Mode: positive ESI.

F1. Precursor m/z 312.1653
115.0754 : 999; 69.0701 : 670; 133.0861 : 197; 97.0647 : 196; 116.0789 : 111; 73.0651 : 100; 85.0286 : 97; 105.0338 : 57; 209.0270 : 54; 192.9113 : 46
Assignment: Ion C12H26NO8+, likely [M+NH4]+ of C12H22O8; structure open. RT = 80 s.
Assigned peaks: m/z 69.0701 C5H9+; m/z 73.0651 C4H9O+; m/z 85.0286 C4H5O2+; m/z 97.0647 C6H9O+; m/z 105.0338 C7H5O+; m/z 115.0754 C6H11O2+; m/z 133.0861 C6H13O3+

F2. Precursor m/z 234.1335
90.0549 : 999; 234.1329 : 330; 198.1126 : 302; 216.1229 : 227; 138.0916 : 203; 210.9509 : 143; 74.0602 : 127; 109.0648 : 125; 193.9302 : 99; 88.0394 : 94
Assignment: Ion C10H20NO5+, likely [M+H]+ of C10H19NO5; structure open. RT = 80 s.
Assigned peaks: m/z 74.0602 C3H8NO+; m/z 88.0394 C3H6NO2+; m/z 90.0549 C3H8NO2+; m/z 109.0648 C7H9O+; m/z 138.0916 C8H12NO+; m/z 198.1126 C10H16NO3+; m/z 216.1229 C10H18NO4+; m/z 234.1329 C10H20NO5+ precursor
Ranked candidates for C10H19NO5 [M+H]+: CC(O)C(C)(C)C(O)C(=O)NCCC(=O)O (0.20); CCC(C)(CO)C(O)C(=O)NCCC(=O)O (in silico) (0.10); CC(C)(CCO)C(O)C(=O)NCCC(=O)O (0.03); not listed (0.67)

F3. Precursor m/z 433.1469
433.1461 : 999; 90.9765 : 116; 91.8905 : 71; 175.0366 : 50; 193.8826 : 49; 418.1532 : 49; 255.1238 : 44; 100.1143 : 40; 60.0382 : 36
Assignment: No confident match or formula. RT = 83 s

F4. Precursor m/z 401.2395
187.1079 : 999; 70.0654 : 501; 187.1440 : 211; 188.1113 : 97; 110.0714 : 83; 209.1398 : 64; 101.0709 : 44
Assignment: Ion C18H33N4O6+, likely [M+H]+ of C18H32N4O6; structure open. Likely class: Polypeptides. RT = 83 s.
Assigned peaks: m/z 70.0654 C4H8N+; m/z 101.0709 C4H9N2O+; m/z 110.0714 C5H8N3+; m/z 187.1079 C8H15N2O3+; m/z 187.1440 C9H19N2O2+; m/z 209.1398 C10H17N4O+
Ranked candidates for C18H32N4O6 [M+H]+: CCC(C)C(NC(=O)C(N)C(C)O)C(=O)N1CCCC1C(=O)NC(C)C(=O)O (in silico) (0.08); CC(C)CC(NC(=O)C(N)C(C)O)C(=O)N1CCCC1C(=O)NC(C)C(=O)O (in silico) (0.06); not listed (0.86)

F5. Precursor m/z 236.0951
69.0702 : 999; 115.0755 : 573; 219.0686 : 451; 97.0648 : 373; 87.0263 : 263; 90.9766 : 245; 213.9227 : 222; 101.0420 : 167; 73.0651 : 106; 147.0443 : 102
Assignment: Composition C9H18NO4S+; not identified further. Likely class: Carboxylic acids and derivatives. RT = 83 s.
Assigned peaks: m/z 69.0702 C5H9+; m/z 73.0651 C4H9O+; m/z 87.0263 C4H7S+; m/z 97.0648 C6H9O+; m/z 101.0420 C5H9S+; m/z 115.0755 C6H11O2+; m/z 219.0686 C9H15O4S+

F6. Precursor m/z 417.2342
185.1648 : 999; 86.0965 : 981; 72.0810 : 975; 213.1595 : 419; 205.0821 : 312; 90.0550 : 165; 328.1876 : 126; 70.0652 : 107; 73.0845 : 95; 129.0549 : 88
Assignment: Ion C18H33N4O7+, likely [M+H]+ of C18H32N4O7; structure open. Likely class: Polypeptides. RT = 87 s.
Assigned peaks: m/z 70.0652 C4H8N+; m/z 72.0810 C4H10N+; m/z 86.0965 C5H12N+; m/z 90.0550 C3H8NO2+; m/z 129.0549 C6H9O3+; m/z 185.1648 C10H21N2O+; m/z 205.0821 C7H13N2O5+; m/z 213.1595 C11H21N2O2+; m/z 328.1876 C15H26N3O5+

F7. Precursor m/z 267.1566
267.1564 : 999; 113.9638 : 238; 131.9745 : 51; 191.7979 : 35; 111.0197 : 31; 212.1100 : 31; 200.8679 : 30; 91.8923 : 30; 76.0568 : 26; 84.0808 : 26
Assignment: No annotation. RT = 89 s

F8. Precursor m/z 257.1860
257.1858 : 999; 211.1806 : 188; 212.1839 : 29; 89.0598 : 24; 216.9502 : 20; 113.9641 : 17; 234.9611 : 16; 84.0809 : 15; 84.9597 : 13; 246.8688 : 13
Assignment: Composition C13H25N2O3+; not identified further. RT = 89 s.
Assigned peaks: m/z 84.0809 C5H10N+; m/z 211.1806 C12H23N2O+; m/z 257.1858 C13H25N2O3+ precursor

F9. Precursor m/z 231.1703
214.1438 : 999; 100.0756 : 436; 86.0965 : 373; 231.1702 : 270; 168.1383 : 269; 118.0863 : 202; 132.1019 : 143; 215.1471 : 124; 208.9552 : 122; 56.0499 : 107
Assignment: Ion C11H23N2O3+, likely [M+H]+ of C11H22N2O3; structure open. Likely class: Carboxylic acids and derivatives. RT = 91 s.
Assigned peaks: m/z 56.0499 C3H6N+; m/z 86.0965 C5H12N+; m/z 100.0756 C5H10NO+; m/z 118.0863 C5H12NO2+; m/z 132.1019 C6H14NO2+; m/z 168.1383 C10H18NO+; m/z 214.1438 C11H20NO3+; m/z 231.1702 C11H23N2O3+ precursor
Ranked candidates for C11H22N2O3 [M+H]+: 2-(5-aminopentanoylamino)-4-methylpentanoic acid, CC(C)CC(NC(=O)CCCCN)C(=O)O (0.36); not listed (0.64)

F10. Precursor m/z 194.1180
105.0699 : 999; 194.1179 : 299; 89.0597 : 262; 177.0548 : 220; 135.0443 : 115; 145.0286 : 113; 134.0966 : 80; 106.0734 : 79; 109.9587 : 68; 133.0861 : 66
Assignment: Composition C11H16NO2+; not identified further. RT = 92 s.
Assigned peaks: m/z 105.0699 C8H9+; m/z 134.0966 C9H12N+; m/z 135.0443 C8H7O2+; m/z 194.1179 C11H16NO2+ precursor

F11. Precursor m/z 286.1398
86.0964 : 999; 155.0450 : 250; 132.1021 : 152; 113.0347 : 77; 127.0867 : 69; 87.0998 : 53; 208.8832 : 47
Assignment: Ion C12H20N3O5+, likely [M+H]+ of C12H19N3O5; structure open. RT = 95 s.
Assigned peaks: m/z 86.0964 C5H12N+; m/z 113.0347 C4H5N2O2+; m/z 127.0867 C6H11N2O+; m/z 132.1021 C6H14NO2+; m/z 155.0450 C6H7N2O3+
Ranked candidates for C12H19N3O5 [M+H]+: CC(C)CC(NC(=O)CCC1NC(=O)NC1=O)C(=O)O (0.26); not listed (0.74)

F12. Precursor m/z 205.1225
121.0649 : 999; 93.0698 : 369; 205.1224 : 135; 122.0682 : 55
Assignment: Composition C13H17O2+; not identified further. RT = 100 s.
Assigned peaks: m/z 93.0698 C7H9+; m/z 121.0649 C8H9O+; m/z 205.1224 C13H17O2+ precursor

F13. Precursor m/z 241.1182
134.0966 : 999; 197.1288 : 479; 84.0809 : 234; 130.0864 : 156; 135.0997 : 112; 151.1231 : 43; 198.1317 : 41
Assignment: Ion C11H17N2O4+, likely [M+H]+ of C11H16N2O4; structure open. Likely class: Carboxylic acids and derivatives. RT = 108 s.
Assigned peaks: m/z 84.0809 C5H10N+; m/z 130.0864 C6H12NO2+; m/z 134.0966 C9H12N+; m/z 151.1231 C9H15N2+; m/z 197.1288 C10H17N2O2+
Ranked candidates for C11H16N2O4 [M+H]+: NC(CCCCn1cccc1C(=O)O)C(=O)O (in silico) (0.12); not listed (0.88)

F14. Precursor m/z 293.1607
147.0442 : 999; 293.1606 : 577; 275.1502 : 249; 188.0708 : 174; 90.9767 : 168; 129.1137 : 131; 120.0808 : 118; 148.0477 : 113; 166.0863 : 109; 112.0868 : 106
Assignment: Ion C14H21N4O3+, likely [M+H]+ of C14H20N4O3; structure open. RT = 108 s.
Assigned peaks: m/z 112.0868 C5H10N3+; m/z 120.0808 C8H10N+; m/z 129.1137 C5H13N4+; m/z 147.0442 C9H7O2+; m/z 166.0863 C9H12NO2+; m/z 188.0708 C11H10NO2+; m/z 275.1502 C14H19N4O2+; m/z 293.1606 C14H21N4O3+ precursor
Ranked candidates for C14H20N4O3 [M+H]+: N=C(N)NCC(O)CCNC(=O)C=Cc1ccc(O)cc1 (0.34); NC(N)=NCCC(O)CNC(=O)C=Cc1ccc(O)cc1 (0.16); not listed (0.50)

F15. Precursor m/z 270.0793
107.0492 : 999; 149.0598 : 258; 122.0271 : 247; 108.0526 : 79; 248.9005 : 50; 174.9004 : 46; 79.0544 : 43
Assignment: Ion C12H16NO4S+, likely [M+H]+ of C12H15NO4S; structure open. RT = 109 s.
Assigned peaks: m/z 79.0544 C6H7+; m/z 107.0492 C7H7O+; m/z 122.0271 C3H8NO2S+; m/z 149.0598 C9H9O2+
Ranked candidates for C12H15NO4S [M+H]+: NC(CSC(CC(=O)O)c1ccccc1)C(=O)O (in silico) (0.21); not listed (0.79)

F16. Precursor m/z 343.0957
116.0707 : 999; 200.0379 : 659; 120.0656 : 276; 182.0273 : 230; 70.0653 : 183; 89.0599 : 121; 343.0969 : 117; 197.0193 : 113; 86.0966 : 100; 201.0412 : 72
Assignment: Ion C14H19N2O6S+, likely [M+H]+ of C14H18N2O6S; structure open. Likely class: Carboxylic acids and derivatives. RT = 111 s.
Assigned peaks: m/z 70.0653 C4H8N+; m/z 86.0966 C5H12N+; m/z 89.0599 C4H9O2+; m/z 116.0707 C5H10NO2+; m/z 120.0656 C4H10NO3+; m/z 182.0273 C8H8NO2S+; m/z 197.0193 C7H5N2O5+; m/z 200.0379 C8H10NO3S+; m/z 343.0969 C14H19N2O6S+ precursor

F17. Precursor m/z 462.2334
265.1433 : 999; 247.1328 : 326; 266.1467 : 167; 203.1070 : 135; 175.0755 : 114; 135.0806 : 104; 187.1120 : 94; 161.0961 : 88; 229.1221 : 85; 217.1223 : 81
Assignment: Ion C21H36NO10+, likely [M+NH4]+ of C21H32O10; structure open. Likely class: Prenol lipids. RT = 112 s.
Assigned peaks: m/z 135.0806 C9H11O+; m/z 161.0961 C11H13O+; m/z 175.0755 C11H11O2+; m/z 187.1120 C13H15O+; m/z 203.1070 C13H15O2+; m/z 217.1223 C14H17O2+; m/z 229.1221 C15H17O2+; m/z 247.1328 C15H19O3+; m/z 265.1433 C15H21O4+
Ranked candidates for C21H32O10 [M+NH4]+: dihydrophaseic acid 4-O-glucoside, CC(C=CC1(O)C2(C)COC1(C)CC(OC1OC(CO)C(O)C(O)C1O)C2)=CC(=O)O (0.28); CC1C2(OC3OC(CO)C(O)C(O)C3O)CC34CC(=O)OC3(CC(O)C4C)C1(C)CO2 (0.05); not listed (0.67)

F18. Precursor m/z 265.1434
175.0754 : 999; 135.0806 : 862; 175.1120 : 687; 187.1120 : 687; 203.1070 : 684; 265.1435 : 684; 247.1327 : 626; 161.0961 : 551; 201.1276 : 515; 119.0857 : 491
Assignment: Composition C15H21O4+; not identified further. Possibly an in-source product of F17. RT = 112 s.
Assigned peaks: m/z 119.0857 C9H11+; m/z 135.0806 C9H11O+; m/z 161.0961 C11H13O+; m/z 175.0754 C11H11O2+; m/z 175.1120 C12H15O+; m/z 187.1120 C13H15O+; m/z 201.1276 C14H17O+; m/z 203.1070 C13H15O2+; m/z 247.1327 C15H19O3+; m/z 265.1435 C15H21O4+ precursor

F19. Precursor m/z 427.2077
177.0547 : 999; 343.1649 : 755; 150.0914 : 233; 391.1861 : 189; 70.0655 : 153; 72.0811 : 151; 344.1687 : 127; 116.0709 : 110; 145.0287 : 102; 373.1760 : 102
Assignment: Ion C20H31N2O8+, likely [M+H]+ of C20H30N2O8; structure open. RT = 120 s.
Assigned peaks: m/z 70.0655 C4H8N+; m/z 72.0811 C4H10N+; m/z 116.0709 C5H10NO2+; m/z 145.0287 C9H5O2+; m/z 150.0914 C9H12NO+; m/z 177.0547 C10H9O3+; m/z 343.1649 C19H23N2O4+; m/z 373.1760 C20H25N2O5+; m/z 391.1861 C20H27N2O6+
Ranked candidates for C20H30N2O8 [M+H]+: COc1cc(C=CC(=O)NCCCCNCC(=O)C(O)C(O)C(O)CO)ccc1O (in silico) (0.21); not listed (0.79)

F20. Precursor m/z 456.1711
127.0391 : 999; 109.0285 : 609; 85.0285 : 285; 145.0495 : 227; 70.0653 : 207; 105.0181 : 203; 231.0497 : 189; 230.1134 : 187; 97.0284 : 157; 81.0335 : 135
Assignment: Composition C17H30NO13+; not identified further. RT = 121 s.
Assigned peaks: m/z 81.0335 C5H5O+; m/z 85.0285 C4H5O2+; m/z 97.0284 C5H5O2+; m/z 105.0181 C3H5O4+; m/z 109.0285 C6H5O2+; m/z 127.0391 C6H7O3+; m/z 145.0495 C6H9O4+; m/z 231.0497 C9H11O7+

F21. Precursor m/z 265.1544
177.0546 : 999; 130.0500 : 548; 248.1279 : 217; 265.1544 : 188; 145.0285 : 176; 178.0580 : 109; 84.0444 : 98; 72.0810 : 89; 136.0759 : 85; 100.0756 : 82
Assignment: Composition C14H21N2O3+; not identified further. RT = 122 s.
Assigned peaks: m/z 72.0810 C4H10N+; m/z 84.0444 C4H6NO+; m/z 100.0756 C5H10NO+; m/z 130.0500 C5H8NO3+; m/z 136.0759 C8H10NO+; m/z 145.0285 C9H5O2+; m/z 177.0546 C10H9O3+; m/z 248.1279 C14H18NO3+; m/z 265.1544 C14H21N2O3+ precursor

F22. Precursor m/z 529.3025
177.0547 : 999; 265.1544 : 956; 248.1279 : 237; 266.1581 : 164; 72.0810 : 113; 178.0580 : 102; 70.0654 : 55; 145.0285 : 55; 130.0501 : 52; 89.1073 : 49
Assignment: Composition C28H41N4O6+; not identified further. Likely class: Cinnamic acids and derivatives. RT = 123 s.
Assigned peaks: m/z 70.0654 C4H8N+; m/z 72.0810 C4H10N+; m/z 89.1073 C4H13N2+; m/z 130.0501 C5H8NO3+; m/z 145.0285 C9H5O2+; m/z 177.0547 C10H9O3+; m/z 248.1279 C14H18NO3+; m/z 265.1544 C14H21N2O3+

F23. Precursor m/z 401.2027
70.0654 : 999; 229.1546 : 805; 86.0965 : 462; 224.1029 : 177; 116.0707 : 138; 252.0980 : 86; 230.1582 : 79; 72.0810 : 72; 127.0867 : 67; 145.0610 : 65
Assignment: Ion C17H29N4O7+, likely [M+H]+ of C17H28N4O7; structure open. Likely class: Polypeptides. RT = 129 s.
Assigned peaks: m/z 70.0654 C4H8N+; m/z 72.0810 C4H10N+; m/z 86.0965 C5H12N+; m/z 116.0707 C5H10NO2+; m/z 127.0867 C6H11N2O+; m/z 145.0610 C5H9N2O3+; m/z 224.1029 C10H14N3O3+; m/z 229.1546 C11H21N2O3+; m/z 252.0980 C11H14N3O4+
Ranked candidates for C17H28N4O7 [M+H]+: CCC(C)C(NC(=O)C1CCCN1C(=O)CNC(=O)C(N)CC(=O)O)C(=O)O (in silico) (0.09); CC(C)CC(NC(=O)C1CCCN1C(=O)CNC(=O)C(N)CC(=O)O)C(=O)O (in silico) (0.04); not listed (0.87)

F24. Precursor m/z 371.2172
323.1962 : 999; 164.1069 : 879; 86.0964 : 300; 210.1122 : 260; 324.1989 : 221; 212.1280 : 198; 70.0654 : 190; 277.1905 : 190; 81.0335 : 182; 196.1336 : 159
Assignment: Best ion formula, uncertain: C18H31N2O6+. RT = 130 s.
Assigned peaks: m/z 70.0654 C4H8N+; m/z 81.0335 C5H5O+; m/z 86.0964 C5H12N+; m/z 164.1069 C10H14NO+; m/z 196.1336 C11H18NO2+; m/z 210.1122 C11H16NO3+; m/z 212.1280 C11H18NO3+; m/z 277.1905 C16H25N2O2+; m/z 323.1962 C17H27N2O4+

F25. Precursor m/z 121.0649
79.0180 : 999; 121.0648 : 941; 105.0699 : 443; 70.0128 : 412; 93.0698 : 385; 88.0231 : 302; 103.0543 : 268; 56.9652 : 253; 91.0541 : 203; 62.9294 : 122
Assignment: Composition C8H9O+; not identified further. Possibly formed in the source. RT = 132 s.
Assigned peaks: m/z 79.0180 C5H3O+; m/z 91.0541 C7H7+; m/z 93.0698 C7H9+; m/z 103.0543 C8H7+; m/z 121.0648 C8H9O+ precursor

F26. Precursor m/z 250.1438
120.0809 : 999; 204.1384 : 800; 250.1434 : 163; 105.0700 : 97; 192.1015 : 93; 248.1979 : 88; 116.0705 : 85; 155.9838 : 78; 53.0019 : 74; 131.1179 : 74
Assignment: Composition C14H20NO3+; not identified further. RT = 133 s.
Assigned peaks: m/z 53.0019 C3HO+; m/z 105.0700 C8H9+; m/z 116.0705 C5H10NO2+; m/z 120.0809 C8H10N+; m/z 192.1015 C11H14NO2+; m/z 204.1384 C13H18NO+; m/z 250.1434 C14H20NO3+ precursor

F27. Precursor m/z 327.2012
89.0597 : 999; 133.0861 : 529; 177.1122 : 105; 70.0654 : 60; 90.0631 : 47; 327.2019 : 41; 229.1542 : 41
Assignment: Best structure, with high confidence: heptaethylene glycol, OCCOCCOCCOCCOCCOCCOCCO (C14H30O8, [M+H]+). Likely class: Organooxygen compounds. RT = 134 s.
Assigned peaks: m/z 89.0597 C4H9O2+; m/z 133.0861 C6H13O3+; m/z 177.1122 C8H17O4+; m/z 327.2019 C14H31O8+ precursor
Ranked candidates for C14H30O8 [M+H]+: heptaethylene glycol, OCCOCCOCCOCCOCCOCCOCCO (0.94); not listed (0.06)

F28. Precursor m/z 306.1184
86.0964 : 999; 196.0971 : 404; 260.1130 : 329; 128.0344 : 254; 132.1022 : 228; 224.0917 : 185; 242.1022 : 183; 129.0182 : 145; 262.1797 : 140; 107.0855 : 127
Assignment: Composition C12H20NO8+; not identified further. Likely class: Carboxylic acids and derivatives. RT = 136 s.
Assigned peaks: m/z 86.0964 C5H12N+; m/z 107.0855 C8H11+; m/z 128.0344 C5H6NO3+; m/z 129.0182 C5H5O4+; m/z 132.1022 C6H14NO2+; m/z 196.0971 C10H14NO3+; m/z 224.0917 C11H14NO4+; m/z 242.1022 C11H16NO5+; m/z 260.1130 C11H18NO6+

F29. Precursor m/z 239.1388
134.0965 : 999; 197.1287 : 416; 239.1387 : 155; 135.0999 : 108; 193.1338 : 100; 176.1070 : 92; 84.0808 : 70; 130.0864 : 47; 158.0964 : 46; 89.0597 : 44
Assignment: Ion C12H19N2O3+, likely [M+H]+ of C12H18N2O3; structure open. Likely class: Carboxylic acids and derivatives. RT = 138 s.
Assigned peaks: m/z 84.0808 C5H10N+; m/z 130.0864 C6H12NO2+; m/z 134.0965 C9H12N+; m/z 158.0964 C11H12N+; m/z 176.1070 C11H14NO+; m/z 193.1338 C11H17N2O+; m/z 197.1287 C10H17N2O2+; m/z 239.1387 C12H19N2O3+ precursor
Ranked candidates for C12H18N2O3 [M+H]+: CC(=O)NC(CCCCn1cccc1)C(=O)O (in silico) (0.13); CC(=O)c1cccn1CCCCC(N)C(=O)O (in silico) (0.06); not listed (0.81)

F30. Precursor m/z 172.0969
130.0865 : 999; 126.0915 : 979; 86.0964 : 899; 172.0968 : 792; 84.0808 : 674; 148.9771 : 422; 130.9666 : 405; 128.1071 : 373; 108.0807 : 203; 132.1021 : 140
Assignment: Ion C8H14NO3+, likely [M+H]+ of C8H13NO3; structure open. RT = 139 s.
Assigned peaks: m/z 84.0808 C5H10N+; m/z 86.0964 C5H12N+; m/z 108.0807 C7H10N+; m/z 126.0915 C7H12NO+; m/z 128.1071 C7H14NO+; m/z 130.0865 C6H12NO2+; m/z 172.0968 C8H14NO3+ precursor

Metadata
Organism or sample type: Homo sapiens
Instrument: Q Exactive
Study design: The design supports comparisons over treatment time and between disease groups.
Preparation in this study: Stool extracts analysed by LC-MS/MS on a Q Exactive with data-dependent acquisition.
Run details: material: feces; time: week 0; clinical group: inflammatory bowel disease
Project: Untargeted Metabolomics Samples UCSD
MassIVE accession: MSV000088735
